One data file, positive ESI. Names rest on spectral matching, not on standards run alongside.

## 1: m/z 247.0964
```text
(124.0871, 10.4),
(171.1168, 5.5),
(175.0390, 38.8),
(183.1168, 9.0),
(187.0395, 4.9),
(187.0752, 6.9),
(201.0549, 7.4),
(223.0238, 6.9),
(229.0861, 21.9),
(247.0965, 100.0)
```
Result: Ion C14H15O4+, likely [M+H]+ of C14H14O4; structure open. Class: Coumarins and derivatives. Retention time: 4.5 min.
Peak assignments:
  175.0390 = C10H7O3+ (C4H8O lost)
  187.0395 = C11H7O3+ (C3H8O lost)
  187.0752 = C12H11O2+ (C2H4O2 lost)
  201.0549 = C12H9O3+ (C2H6O lost)
  229.0861 = C14H13O3+ (H2O lost)
  247.0965 = precursor

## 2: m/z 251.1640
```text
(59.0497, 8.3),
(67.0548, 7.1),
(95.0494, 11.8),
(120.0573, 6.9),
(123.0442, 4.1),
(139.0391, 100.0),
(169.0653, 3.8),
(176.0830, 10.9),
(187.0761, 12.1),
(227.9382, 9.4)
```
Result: The ion is C15H23O3+. Retention time: 4.6 min.
Peak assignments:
  59.0497 = C3H7O+
  67.0548 = C5H7+
  95.0494 = C6H7O+
  123.0442 = C7H7O2+
  139.0391 = C7H7O3+
  176.0830 = C11H12O2+•

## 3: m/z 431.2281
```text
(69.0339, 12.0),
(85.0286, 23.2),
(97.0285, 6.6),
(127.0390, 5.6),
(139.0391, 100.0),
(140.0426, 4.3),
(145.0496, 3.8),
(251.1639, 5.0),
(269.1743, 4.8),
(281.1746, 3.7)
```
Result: Ion C21H35O9+, likely [M+H]+ of C21H34O9; structure open. Retention time: 4.6 min.
Peak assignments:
  69.0339 = C4H5O+
  85.0286 = C4H5O2+
  97.0285 = C5H5O2+
  127.0390 = C6H7O3+
  139.0391 = C7H7O3+
  251.1639 = C15H23O3+
  269.1743 = C15H25O4+

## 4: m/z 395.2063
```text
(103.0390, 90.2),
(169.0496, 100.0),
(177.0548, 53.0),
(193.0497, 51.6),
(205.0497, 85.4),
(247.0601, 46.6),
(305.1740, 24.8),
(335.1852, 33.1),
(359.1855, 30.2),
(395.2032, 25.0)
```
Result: Best ion formula, uncertain: C21H31O7+. Retention time: 4.6 min.
Peak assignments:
  103.0390 = C4H7O3+
  169.0496 = C8H9O4+
  177.0548 = C10H9O3+
  193.0497 = C10H9O4+
  205.0497 = C11H9O4+
  305.1740 = C18H25O4+ (C3H6O3 lost)
  335.1852 = C19H27O5+ (C2H4O2 lost)
  359.1855 = C21H27O5+ (2 H2O lost)
  395.2032 = precursor

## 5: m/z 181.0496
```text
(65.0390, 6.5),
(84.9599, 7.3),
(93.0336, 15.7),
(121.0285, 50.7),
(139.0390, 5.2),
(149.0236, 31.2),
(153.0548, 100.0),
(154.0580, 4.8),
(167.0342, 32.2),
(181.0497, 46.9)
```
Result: The ion is C9H9O4+. Retention time: 4.6 min.
Peak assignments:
  65.0390 = C5H5+
  93.0336 = C6H5O+ (C3H4O3 lost)
  121.0285 = C7H5O2+ (C2H4O2 lost)
  139.0390 = C7H7O3+ (C2H2O lost)
  149.0236 = C8H5O3+ (CH4O lost)
  153.0548 = C8H9O3+ (CO lost)
  167.0342 = C8H7O4+ (CH2 lost)
  181.0497 = precursor

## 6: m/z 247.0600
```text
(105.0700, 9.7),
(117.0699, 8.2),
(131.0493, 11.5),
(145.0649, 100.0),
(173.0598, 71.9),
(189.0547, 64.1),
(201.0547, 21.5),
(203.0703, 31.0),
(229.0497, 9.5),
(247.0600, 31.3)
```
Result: The ion is C13H11O5+. Retention time: 4.6 min.
Peak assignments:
  117.0699 = C9H9+
  131.0493 = C9H7O+
  145.0649 = C10H9O+
  173.0598 = C11H9O2+ (C2H2O3 lost)
  189.0547 = C11H9O3+ (C2H2O2 lost)
  201.0547 = C12H9O3+ (CH2O2 lost)
  203.0703 = C12H11O3+ (CO2 lost)
  229.0497 = C13H9O4+ (H2O lost)
  247.0600 = precursor

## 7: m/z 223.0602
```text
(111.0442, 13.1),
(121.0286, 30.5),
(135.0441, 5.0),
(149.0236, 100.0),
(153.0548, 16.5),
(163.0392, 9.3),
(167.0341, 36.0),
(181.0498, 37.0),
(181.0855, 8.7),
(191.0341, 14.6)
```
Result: The ion is C11H11O5+. Retention time: 4.6 min.
Peak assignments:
  111.0442 = C6H7O2+
  121.0286 = C7H5O2+
  135.0441 = C8H7O2+ (C3H4O3 lost)
  149.0236 = C8H5O3+ (C3H6O2 lost)
  153.0548 = C8H9O3+ (C3H2O2 lost)
  163.0392 = C9H7O3+ (C2H4O2 lost)
  167.0341 = C8H7O4+ (C3H4O lost)
  181.0498 = C9H9O4+ (C2H2O lost)
  191.0341 = C10H7O4+ (CH4O lost)

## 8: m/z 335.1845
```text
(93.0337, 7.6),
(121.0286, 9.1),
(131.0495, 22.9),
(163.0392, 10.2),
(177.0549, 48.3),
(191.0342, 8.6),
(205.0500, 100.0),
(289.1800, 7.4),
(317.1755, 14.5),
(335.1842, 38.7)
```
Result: Formula only (level 4): ion C19H27O5+; adduct uncertain. Co-elutes with scan 4, which gives this ion as a fragment: possibly formed in the source. Retention time: 4.6 min.
Peak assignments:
  93.0337 = C6H5O+
  121.0286 = C7H5O2+
  131.0495 = C9H7O+
  163.0392 = C9H7O3+
  177.0549 = C10H9O3+
  191.0342 = C10H7O4+
  205.0500 = C11H9O4+
  289.1800 = C18H25O3+ (CH2O2 lost)
  317.1755 = C19H25O4+ (H2O lost)
  335.1842 = precursor

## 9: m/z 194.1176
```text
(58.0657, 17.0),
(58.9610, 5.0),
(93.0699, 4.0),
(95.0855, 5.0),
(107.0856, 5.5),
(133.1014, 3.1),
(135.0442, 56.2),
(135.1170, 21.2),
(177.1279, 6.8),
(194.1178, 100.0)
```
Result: The ion is C11H16NO2+. Retention time: 4.6 min.
Structure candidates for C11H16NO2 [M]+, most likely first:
  (4-carboxyphenyl)methyl-trimethylazanium, C[N+](C)(C)Cc1ccc(C(=O)O)cc1: 30%
  none of these: 70%
Peak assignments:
  58.0657 = C3H8N+
  93.0699 = C7H9+
  95.0855 = C7H11+ (C4H5NO2 lost)
  107.0856 = C8H11+ (C3H5NO2 lost)
  133.1014 = C10H13+ (CH3NO2 lost)
  135.0442 = C8H7O2+ (C3H9N lost)
  135.1170 = C10H15+ (CHNO2 lost)
  194.1178 = precursor

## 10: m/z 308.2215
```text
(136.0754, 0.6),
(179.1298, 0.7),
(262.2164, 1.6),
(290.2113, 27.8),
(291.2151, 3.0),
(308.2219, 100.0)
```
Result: Ion C18H30NO3+, likely [M+H]+ of C18H29NO3; structure open. Retention time: 4.6 min.
Structure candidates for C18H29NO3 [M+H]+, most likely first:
  1-hydroxy-12-(5-hydroxy-6-methylpyridin-2-yl)dodecan-6-one, Cc1nc(CCCCCCC(=O)CCCCCO)ccc1O: 6%
  12-(4-hydroxyanilino)dodecanoic acid, O=C(O)CCCCCCCCCCCNc1ccc(O)cc1: 4%
  O=C(O)CC1(CN2CC3(CCCCC3)CC2=O)CCCCC1: 3%
  none of these: 87%
Peak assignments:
  262.2164 = C17H28NO+ (CH2O2 lost)
  290.2113 = C18H28NO2+ (H2O lost)
  308.2219 = precursor

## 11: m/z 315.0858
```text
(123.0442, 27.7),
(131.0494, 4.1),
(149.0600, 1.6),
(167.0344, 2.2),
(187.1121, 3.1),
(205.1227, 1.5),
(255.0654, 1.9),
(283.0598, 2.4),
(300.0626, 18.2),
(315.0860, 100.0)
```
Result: Ion C17H15O6+, likely [M+H]+ of C17H14O6; structure open. Class: Isoflavonoids. Retention time: 4.7 min.
Structure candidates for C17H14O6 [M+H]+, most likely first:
  7,3'-Di-O-methylorobol, COc1cc(O)c2c(=O)c(-c3ccc(O)c(OC)c3)coc2c1: 10%
  Odoratin, COc1ccc(-c2coc3cc(O)c(OC)cc3c2=O)cc1O: 4%
  none of these: 86%
Peak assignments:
  123.0442 = C7H7O2+
  131.0494 = C9H7O+
  149.0600 = C9H9O2+
  167.0344 = C8H7O4+
  255.0654 = C15H11O4+ (C2H4O2 lost)
  283.0598 = C16H11O5+ (CH4O lost)
  300.0626 = C16H12O6+•
  315.0860 = precursor

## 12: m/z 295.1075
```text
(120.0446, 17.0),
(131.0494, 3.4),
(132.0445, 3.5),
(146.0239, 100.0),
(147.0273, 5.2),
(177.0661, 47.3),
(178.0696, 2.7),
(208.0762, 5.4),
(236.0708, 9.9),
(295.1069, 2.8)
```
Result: C17H14N2O3, seen as [M+H]+. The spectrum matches cyclopenin, CN1C(=O)c2ccccc2NC(=O)C12OC2c1ccccc1 (MSI level 2). (Benzodiazepines). Retention time: 4.7 min.
Peak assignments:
  120.0446 = C7H6NO+
  132.0445 = C8H6NO+
  177.0661 = C9H9N2O2+
  208.0762 = C14H10NO+ (C3H5NO2 lost)
  236.0708 = C15H10NO2+ (C2H5NO lost)
  295.1069 = precursor

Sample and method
Instrument: Q-Exactive plus
Preparation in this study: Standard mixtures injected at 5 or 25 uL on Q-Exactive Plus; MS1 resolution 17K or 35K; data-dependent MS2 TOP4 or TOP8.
Run details: method: MS1 resolution 17K, TOP4; dose: concentration level 1; run type: standard; material: NIH standard mixture
Project: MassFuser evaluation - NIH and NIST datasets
